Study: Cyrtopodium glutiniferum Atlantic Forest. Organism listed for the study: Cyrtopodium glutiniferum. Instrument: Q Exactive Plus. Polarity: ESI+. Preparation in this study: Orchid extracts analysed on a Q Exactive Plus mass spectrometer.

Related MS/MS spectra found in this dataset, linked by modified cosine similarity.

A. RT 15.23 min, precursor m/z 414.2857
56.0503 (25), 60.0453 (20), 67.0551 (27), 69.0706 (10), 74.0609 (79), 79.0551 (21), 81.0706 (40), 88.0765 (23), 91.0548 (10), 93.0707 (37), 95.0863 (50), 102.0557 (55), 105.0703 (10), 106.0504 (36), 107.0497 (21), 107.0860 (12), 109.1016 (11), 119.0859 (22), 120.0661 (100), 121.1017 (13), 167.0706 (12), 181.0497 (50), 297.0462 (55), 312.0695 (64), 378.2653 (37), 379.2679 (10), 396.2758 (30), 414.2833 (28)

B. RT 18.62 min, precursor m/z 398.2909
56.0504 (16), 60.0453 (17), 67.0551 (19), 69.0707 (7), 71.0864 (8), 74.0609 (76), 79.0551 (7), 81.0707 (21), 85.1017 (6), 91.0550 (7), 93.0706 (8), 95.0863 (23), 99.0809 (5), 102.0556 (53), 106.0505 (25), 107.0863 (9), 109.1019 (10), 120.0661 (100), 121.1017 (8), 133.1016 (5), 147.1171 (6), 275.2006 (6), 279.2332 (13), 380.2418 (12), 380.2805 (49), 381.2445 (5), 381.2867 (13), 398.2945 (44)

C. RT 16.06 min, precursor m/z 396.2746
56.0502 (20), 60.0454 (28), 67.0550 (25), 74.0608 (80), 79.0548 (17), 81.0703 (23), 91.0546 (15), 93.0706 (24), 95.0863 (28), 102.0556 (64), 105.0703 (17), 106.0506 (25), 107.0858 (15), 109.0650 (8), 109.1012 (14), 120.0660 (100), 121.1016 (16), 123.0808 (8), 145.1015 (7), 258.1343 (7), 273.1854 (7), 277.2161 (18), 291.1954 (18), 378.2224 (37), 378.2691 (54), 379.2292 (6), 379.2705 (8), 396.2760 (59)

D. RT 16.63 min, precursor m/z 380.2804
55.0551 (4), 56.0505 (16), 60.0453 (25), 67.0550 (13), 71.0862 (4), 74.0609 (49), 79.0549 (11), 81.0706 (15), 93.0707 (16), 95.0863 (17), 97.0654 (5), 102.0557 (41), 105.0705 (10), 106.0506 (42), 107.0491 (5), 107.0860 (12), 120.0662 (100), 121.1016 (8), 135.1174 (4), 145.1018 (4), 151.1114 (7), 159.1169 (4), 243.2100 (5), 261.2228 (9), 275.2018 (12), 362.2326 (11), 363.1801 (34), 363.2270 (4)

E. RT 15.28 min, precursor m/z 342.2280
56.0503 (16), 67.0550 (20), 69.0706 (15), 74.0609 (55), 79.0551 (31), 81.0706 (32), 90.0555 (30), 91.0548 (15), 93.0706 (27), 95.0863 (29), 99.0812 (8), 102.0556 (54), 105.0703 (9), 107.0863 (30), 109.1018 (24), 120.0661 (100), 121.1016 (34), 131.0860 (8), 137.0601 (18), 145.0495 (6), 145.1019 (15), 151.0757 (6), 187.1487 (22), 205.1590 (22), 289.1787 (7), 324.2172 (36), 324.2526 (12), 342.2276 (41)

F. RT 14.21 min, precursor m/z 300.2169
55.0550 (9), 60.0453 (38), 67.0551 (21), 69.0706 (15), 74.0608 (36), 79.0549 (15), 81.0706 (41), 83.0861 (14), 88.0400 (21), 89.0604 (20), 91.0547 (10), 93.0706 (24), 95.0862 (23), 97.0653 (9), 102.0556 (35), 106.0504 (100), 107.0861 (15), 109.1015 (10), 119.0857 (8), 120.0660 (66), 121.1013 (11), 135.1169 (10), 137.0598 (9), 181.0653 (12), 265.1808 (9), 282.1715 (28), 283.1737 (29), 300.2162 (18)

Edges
D to C: +15.9942, +O
F to D: +80.0635, +C6H8
C to B: +2.0163, +H2
E to C: +54.0466, +C4H6
C to A: +18.0111, +H2O

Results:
D: Assigned ions: 120.0662 C4H10NO3+, 74.0609 C3H8NO+. C22H37NO4, [M+H]+: FA 18:3 amide of threonine or an isomer (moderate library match). (N-acyl amide)
C: C22H38NO5+; most likely C22H37NO5 as [M+H]+. No structure assigned. Class: Carboxylic acids and derivatives.
F: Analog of FA 14:1 amide of threonine; mass difference -28.0313, -C2H4. So [M+H]+ of C16H29NO4. Treat the relationship as a lead only.
B: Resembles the [M+H]+ spectrum of FA 14:1 amide of threonine (m/z 328.2482); the precursor differs by +C4H6O. Likely C22H39NO5, observed as [M+H]+. Treat the relationship as a lead only.
E: The ion is C18H32NO5+. Class: Carboxylic acids and derivatives.
A: C22H40NO6+; most likely C22H39NO6 as [M+H]+. No structure assigned.
